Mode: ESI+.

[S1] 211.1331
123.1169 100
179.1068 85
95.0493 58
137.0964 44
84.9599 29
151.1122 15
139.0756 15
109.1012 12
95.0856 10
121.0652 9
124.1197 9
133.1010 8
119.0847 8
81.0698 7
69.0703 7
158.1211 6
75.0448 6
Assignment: Composition C12H19O3+; not identified further. Elutes at 3.8 min.
Peak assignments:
  69.0703 = C5H9+
  75.0448 = C3H7O2+
  81.0698 = C6H9+
  95.0493 = C6H7O+
  95.0856 = C7H11+
  109.1012 = C8H13+
  119.0847 = C9H11+ (loss of C3H8O3)
  121.0652 = C8H9O+ (loss of C4H10O2)
  123.1169 = C9H15+ (loss of C3H4O3)
  133.1010 = C10H13+ (loss of C2H6O3)
  137.0964 = C9H13O+ (loss of C3H6O2)
  139.0756 = C8H11O2+ (loss of C4H8O)
  151.1122 = C10H15O+ (loss of C2H4O2)
  179.1068 = C11H15O2+ (loss of CH4O)

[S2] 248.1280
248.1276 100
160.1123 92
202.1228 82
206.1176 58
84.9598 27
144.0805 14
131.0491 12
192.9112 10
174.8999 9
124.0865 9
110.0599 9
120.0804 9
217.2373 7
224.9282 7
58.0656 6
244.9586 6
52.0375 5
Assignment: C14H18NO3+; most likely C14H17NO3 as [M+H]+. No structure assigned. Likely class: Carboxylic acids and derivatives. Elutes at 4.0 min.
Possible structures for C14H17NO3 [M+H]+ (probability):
  2-(4-oxopent-2-en-2-ylamino)-3-phenylpropanoic acid, CC(=O)C=C(C)NC(Cc1ccccc1)C(=O)O, p=0.44
  something else, p=0.56
Peak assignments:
  58.0656 = C3H8N+
  110.0599 = C6H8NO+
  120.0804 = C8H10N+
  131.0491 = C9H7O+
  144.0805 = C10H10N+
  160.1123 = C11H14N+ (loss of C3H4O3)
  202.1228 = C13H16NO+ (loss of CH2O2)
  206.1176 = C12H16NO2+ (loss of C2H2O)
  248.1276 = C14H18NO3+ (precursor)

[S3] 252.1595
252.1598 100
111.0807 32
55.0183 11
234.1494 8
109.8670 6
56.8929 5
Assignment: Composition C14H22NO3+; not identified further. Elutes at 4.3 min.
Peak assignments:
  55.0183 = C3H3O+
  111.0807 = C7H11O+
  234.1494 = C14H20NO2+ (loss of H2O)
  252.1598 = C14H22NO3+ (precursor)

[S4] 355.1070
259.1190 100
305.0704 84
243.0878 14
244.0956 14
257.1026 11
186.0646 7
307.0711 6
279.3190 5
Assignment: C14H19N4O5S+; most likely C14H18N4O5S as [M+H]+. No structure assigned. Elutes at 4.1 min.
Peak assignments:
  243.0878 = C12H11N4O2+
  244.0956 = C12H12N4O2+•
  257.1026 = C13H13N4O2+ (loss of CH6O3S)
  259.1190 = C13H15N4O2+ (loss of CH4O3S)
  305.0704 = C13H13N4O3S+ (loss of CH6O2)

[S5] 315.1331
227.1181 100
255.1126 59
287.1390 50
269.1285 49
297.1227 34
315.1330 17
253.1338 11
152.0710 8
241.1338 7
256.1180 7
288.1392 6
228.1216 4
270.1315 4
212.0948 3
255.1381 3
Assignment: C17H19N2O4+; most likely C17H18N2O4 as [M+H]+. No structure assigned. Likely class: Tetrapyrroles and derivatives. Elutes at 3.8 min.
Possible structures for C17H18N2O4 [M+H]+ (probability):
  C=CC1=C(C)C(=O)NC1=Cc1[nH]c(C=O)c(CCC(=O)O)c1C, p=0.23
  C=CC1=C(C)C(=Cc2[nH]c(C=O)c(CCC(=O)O)c2C)NC1=O, p=0.06
  something else, p=0.71
Peak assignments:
  152.0710 = C8H10NO2+
  227.1181 = C14H15N2O+ (loss of C3H4O3)
  241.1338 = C15H17N2O+ (loss of C2H2O3)
  253.1338 = C16H17N2O+ (loss of CH2O3)
  255.1126 = C15H15N2O2+ (loss of C2H4O2)
  269.1285 = C16H17N2O2+ (loss of CH2O2)
  287.1390 = C16H19N2O3+ (loss of CO)
  297.1227 = C17H17N2O3+ (loss of H2O)
  315.1330 = C17H19N2O4+ (precursor)

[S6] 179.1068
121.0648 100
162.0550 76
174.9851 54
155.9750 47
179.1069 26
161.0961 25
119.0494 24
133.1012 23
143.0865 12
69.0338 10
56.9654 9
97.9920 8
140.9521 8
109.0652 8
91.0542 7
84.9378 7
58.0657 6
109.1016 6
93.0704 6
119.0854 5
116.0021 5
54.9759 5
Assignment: Composition C11H15O2+; not identified further. Elutes at 3.5 min.
Peak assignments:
  69.0338 = C4H5O+
  91.0542 = C7H7+ (loss of C4H8O2)
  93.0704 = C7H9+ (loss of C4H6O2)
  109.0652 = C7H9O+ (loss of C4H6O)
  109.1016 = C8H13+ (loss of C3H2O2)
  119.0494 = C8H7O+ (loss of C3H8O)
  119.0854 = C9H11+ (loss of C2H4O2)
  121.0648 = C8H9O+ (loss of C3H6O)
  133.1012 = C10H13+ (loss of CH2O2)
  143.0865 = C11H11+ (loss of 2 H2O)
  161.0961 = C11H13O+ (loss of H2O)
  179.1069 = C11H15O2+ (precursor)

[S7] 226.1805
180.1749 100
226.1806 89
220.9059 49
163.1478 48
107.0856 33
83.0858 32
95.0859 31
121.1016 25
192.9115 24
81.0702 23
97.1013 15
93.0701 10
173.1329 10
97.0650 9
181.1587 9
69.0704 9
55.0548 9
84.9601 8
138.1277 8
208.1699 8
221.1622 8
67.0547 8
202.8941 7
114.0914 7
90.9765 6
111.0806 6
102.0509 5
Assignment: Composition C13H24NO2+; not identified further. Elutes at 4.3 min.
Peak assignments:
  55.0548 = C4H7+
  67.0547 = C5H7+
  69.0704 = C5H9+
  81.0702 = C6H9+
  83.0858 = C6H11+
  93.0701 = C7H9+
  95.0859 = C7H11+
  97.0650 = C6H9O+
  97.1013 = C7H13+
  107.0856 = C8H11+
  111.0806 = C7H11O+
  114.0914 = C6H12NO+
  121.1016 = C9H13+
  138.1277 = C9H16N+ (loss of C4H8O2)
  163.1478 = C12H19+ (loss of CH5NO2)
  173.1329 = C13H17+ (loss of 2 H2O + NH3)
  180.1749 = C12H22N+ (loss of CH2O2)
  181.1587 = C12H21O+ (loss of CH3NO)
  208.1699 = C13H22NO+ (loss of H2O)
  226.1806 = C13H24NO2+ (precursor)

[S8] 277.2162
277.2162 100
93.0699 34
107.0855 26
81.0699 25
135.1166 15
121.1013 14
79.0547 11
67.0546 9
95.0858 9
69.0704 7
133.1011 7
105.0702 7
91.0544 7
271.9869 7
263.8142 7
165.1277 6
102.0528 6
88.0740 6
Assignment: Composition C18H29O2+; not identified further. Likely class: Fatty Acyls. Elutes at 4.4 min.
Peak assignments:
  67.0546 = C5H7+
  69.0704 = C5H9+
  79.0547 = C6H7+
  81.0699 = C6H9+
  91.0544 = C7H7+
  93.0699 = C7H9+
  95.0858 = C7H11+
  105.0702 = C8H9+
  107.0855 = C8H11+
  121.1013 = C9H13+
  133.1011 = C10H13+
  135.1166 = C10H15+
  165.1277 = C11H17O+
  277.2162 = C18H29O2+ (precursor)

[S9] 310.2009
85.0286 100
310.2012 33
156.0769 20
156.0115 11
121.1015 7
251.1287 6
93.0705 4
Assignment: Composition C17H28NO4+; not identified further. Likely class: Fatty Acyls. Elutes at 3.9 min.
Peak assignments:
  85.0286 = C4H5O2+
  93.0705 = C7H9+
  121.1015 = C9H13+
  251.1287 = C14H19O4+ (loss of C3H9N)
  310.2012 = C17H28NO4+ (precursor)

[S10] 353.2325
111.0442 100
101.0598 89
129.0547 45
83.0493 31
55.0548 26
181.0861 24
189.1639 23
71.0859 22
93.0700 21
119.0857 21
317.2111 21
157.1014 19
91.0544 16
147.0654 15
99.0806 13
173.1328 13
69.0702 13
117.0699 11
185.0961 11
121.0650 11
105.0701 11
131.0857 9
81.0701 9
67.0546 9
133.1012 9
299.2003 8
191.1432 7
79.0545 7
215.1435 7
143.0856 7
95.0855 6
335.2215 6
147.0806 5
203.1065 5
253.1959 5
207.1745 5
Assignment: Composition C20H33O5+; not identified further. Elutes at 3.9 min.
Peak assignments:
  55.0548 = C4H7+
  67.0546 = C5H7+
  69.0702 = C5H9+
  71.0859 = C5H11+
  79.0545 = C6H7+
  81.0701 = C6H9+
  83.0493 = C5H7O+
  91.0544 = C7H7+
  93.0700 = C7H9+
  95.0855 = C7H11+
  99.0806 = C6H11O+
  101.0598 = C5H9O2+
  105.0701 = C8H9+
  111.0442 = C6H7O2+
  117.0699 = C9H9+
  119.0857 = C9H11+
  121.0650 = C8H9O+
  129.0547 = C6H9O3+
  131.0857 = C10H11+
  133.1012 = C10H13+
  143.0856 = C11H11+
  147.0654 = C6H11O4+
  147.0806 = C10H11O+
  157.1014 = C12H13+
  173.1328 = C13H17+
  181.0861 = C10H13O3+
  185.0961 = C13H13O+
  189.1639 = C14H21+
  191.1432 = C13H19O+
  207.1745 = C14H23O+
  253.1959 = C19H25+
  299.2003 = C20H27O2+ (loss of 3 H2O)
  317.2111 = C20H29O3+ (loss of 2 H2O)
  335.2215 = C20H31O4+ (loss of H2O)

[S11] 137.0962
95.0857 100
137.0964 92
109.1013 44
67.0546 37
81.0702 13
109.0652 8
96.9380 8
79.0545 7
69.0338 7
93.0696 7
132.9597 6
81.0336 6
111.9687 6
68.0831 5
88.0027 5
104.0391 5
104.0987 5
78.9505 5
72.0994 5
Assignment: Composition C9H13O+; not identified further. Elutes at 3.9 min.
Possible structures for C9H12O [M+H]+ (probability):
  4-Ethyl-2-methylphenol, CCc1ccc(O)c(C)c1, p=0.05
  2-Ethyl-6-methylphenol, CCc1cccc(C)c1O, p=0.04
  Cc1ccc(C(C)O)cc1, p=0.04
  2-Ethyl-4-methylphenol, CCc1cc(C)ccc1O, p=0.03
  something else, p=0.84
Peak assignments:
  67.0546 = C5H7+ (loss of C4H6O)
  69.0338 = C4H5O+ (loss of C5H8)
  79.0545 = C6H7+ (loss of C3H6O)
  81.0336 = C5H5O+ (loss of C4H8)
  81.0702 = C6H9+ (loss of C3H4O)
  93.0696 = C7H9+ (loss of C2H4O)
  95.0857 = C7H11+ (loss of C2H2O)
  109.0652 = C7H9O+ (loss of C2H4)
  109.1013 = C8H13+ (loss of CO)
  137.0964 = C9H13O+ (precursor)

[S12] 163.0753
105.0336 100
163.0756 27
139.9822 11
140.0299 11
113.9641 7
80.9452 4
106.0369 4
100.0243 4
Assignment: Composition C10H11O2+; not identified further. Elutes at 4.2 min.
Possible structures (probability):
  3-hydroxypropyl benzoate, O=C(OCCCO)c1ccccc1 as [M+H-H2O]+, p=0.05
  Benzoylacetone, CC(=O)CC(=O)c1ccccc1 as [M+H]+, p=0.05
  Allyl benzoate, C=CCOC(=O)c1ccccc1 as [M+H]+, p=0.04
  something else, p=0.86
Peak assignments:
  105.0336 = C7H5O+ (loss of C3H6O)
  163.0756 = C10H11O2+ (precursor)

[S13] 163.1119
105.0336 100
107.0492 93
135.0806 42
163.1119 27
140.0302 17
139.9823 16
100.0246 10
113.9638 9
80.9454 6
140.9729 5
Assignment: Composition C11H15O+; not identified further. Possibly formed in the source. Elutes at 4.4 min.
Peak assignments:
  105.0336 = C7H5O+ (loss of C4H10)
  107.0492 = C7H7O+ (loss of C4H8)
  135.0806 = C9H11O+ (loss of C2H4)
  163.1119 = C11H15O+ (precursor)

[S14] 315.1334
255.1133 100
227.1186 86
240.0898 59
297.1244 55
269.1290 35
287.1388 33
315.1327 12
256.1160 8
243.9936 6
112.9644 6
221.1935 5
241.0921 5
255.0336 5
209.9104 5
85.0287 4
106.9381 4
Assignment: C17H19N2O4+; most likely C17H18N2O4 as [M+H]+. No structure assigned. Elutes at 4.3 min.
Peak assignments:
  85.0287 = C4H5O2+
  227.1186 = C14H15N2O+ (loss of C3H4O3)
  240.0898 = C14H12N2O2+•
  255.1133 = C15H15N2O2+ (loss of C2H4O2)
  269.1290 = C16H17N2O2+ (loss of CH2O2)
  287.1388 = C16H19N2O3+ (loss of CO)
  297.1244 = C17H17N2O3+ (loss of H2O)
  315.1327 = C17H19N2O4+ (precursor)

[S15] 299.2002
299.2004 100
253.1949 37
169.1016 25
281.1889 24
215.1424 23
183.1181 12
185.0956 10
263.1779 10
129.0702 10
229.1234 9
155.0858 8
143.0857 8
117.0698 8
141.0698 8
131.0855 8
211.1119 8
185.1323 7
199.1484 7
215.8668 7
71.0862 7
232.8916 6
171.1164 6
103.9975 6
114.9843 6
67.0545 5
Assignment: Composition C20H27O2+; not identified further. Elutes at 3.9 min.
Peak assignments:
  67.0545 = C5H7+
  71.0862 = C5H11+
  117.0698 = C9H9+
  129.0702 = C10H9+
  131.0855 = C10H11+
  141.0698 = C11H9+
  143.0857 = C11H11+
  155.0858 = C12H11+
  169.1016 = C13H13+
  171.1164 = C13H15+
  185.0956 = C13H13O+
  185.1323 = C14H17+
  199.1484 = C15H19+
  211.1119 = C15H15O+ (loss of C5H12O)
  215.1424 = C15H19O+ (loss of C5H8O)
  229.1234 = C15H17O2+ (loss of C5H10)
  253.1949 = C19H25+ (loss of CH2O2)
  281.1889 = C20H25O+ (loss of H2O)
  299.2004 = C20H27O2+ (precursor)

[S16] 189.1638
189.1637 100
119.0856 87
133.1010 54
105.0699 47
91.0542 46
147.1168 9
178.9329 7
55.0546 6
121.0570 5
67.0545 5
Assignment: Composition C14H21+; not identified further. Elutes at 3.9 min.
Peak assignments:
  55.0546 = C4H7+
  67.0545 = C5H7+
  91.0542 = C7H7+ (loss of C7H14)
  105.0699 = C8H9+ (loss of C6H12)
  119.0856 = C9H11+ (loss of C5H10)
  133.1010 = C10H13+ (loss of C4H8)
  147.1168 = C11H15+ (loss of C3H6)
  189.1637 = C14H21+ (precursor)

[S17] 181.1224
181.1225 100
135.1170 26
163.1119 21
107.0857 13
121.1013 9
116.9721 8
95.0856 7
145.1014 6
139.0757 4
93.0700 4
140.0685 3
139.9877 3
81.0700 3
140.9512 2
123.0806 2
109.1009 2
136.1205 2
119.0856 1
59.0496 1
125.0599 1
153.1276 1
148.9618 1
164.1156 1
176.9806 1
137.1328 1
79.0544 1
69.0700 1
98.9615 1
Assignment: Composition C11H17O2+; not identified further. Possibly formed in the source. Elutes at 4.4 min.
Peak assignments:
  59.0496 = C3H7O+
  81.0700 = C6H9+
  93.0700 = C7H9+ (loss of C4H8O2)
  95.0856 = C7H11+ (loss of C4H6O2)
  107.0857 = C8H11+ (loss of C3H6O2)
  109.1009 = C8H13+ (loss of C3H4O2)
  119.0856 = C9H11+ (loss of C2H6O2)
  121.1013 = C9H13+ (loss of C2H4O2)
  123.0806 = C8H11O+ (loss of C3H6O)
  125.0599 = C7H9O2+ (loss of C4H8)
  135.1170 = C10H15+ (loss of CH2O2)
  139.0757 = C8H11O2+ (loss of C3H6)
  145.1014 = C11H13+ (loss of 2 H2O)
  153.1276 = C10H17O+ (loss of CO)
  163.1119 = C11H15O+ (loss of H2O)
  181.1225 = C11H17O2+ (precursor)

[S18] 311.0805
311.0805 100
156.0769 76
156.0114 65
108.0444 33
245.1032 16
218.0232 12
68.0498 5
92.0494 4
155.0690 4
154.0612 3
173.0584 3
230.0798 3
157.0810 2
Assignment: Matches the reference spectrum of Sulfadimethoxine. Formula C12H14N4O4S, ion [M+H]+, structure COc1cc(NS(=O)(=O)c2ccc(N)cc2)nc(OC)n1. The isomer Sulfadoxine (COc1ncnc(NS(=O)(=O)c2ccc(N)cc2)c1OC) fits about as well. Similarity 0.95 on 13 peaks. Elutes at 3.6 min.
Peak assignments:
  92.0494 = C6H6N+
  108.0444 = C6H6NO+
  154.0612 = C6H8N3O2+
  156.0114 = C6H6NO2S+
  156.0769 = C6H10N3O2+
  218.0232 = C6H8N3O4S+ (loss of C6H7N)
  245.1032 = C12H13N4O2+ (loss of H2O2S)
  311.0805 = C12H15N4O4S+ (precursor)

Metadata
Source: Mus musculus
Instrument: Q Exactive
Preparation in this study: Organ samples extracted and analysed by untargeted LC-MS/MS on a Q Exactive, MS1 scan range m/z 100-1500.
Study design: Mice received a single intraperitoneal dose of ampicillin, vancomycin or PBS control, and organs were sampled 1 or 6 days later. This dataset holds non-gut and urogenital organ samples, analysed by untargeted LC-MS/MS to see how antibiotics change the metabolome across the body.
Run details: sex: female; material: lung
Title: ABX 3D Mouse Plates 22-28
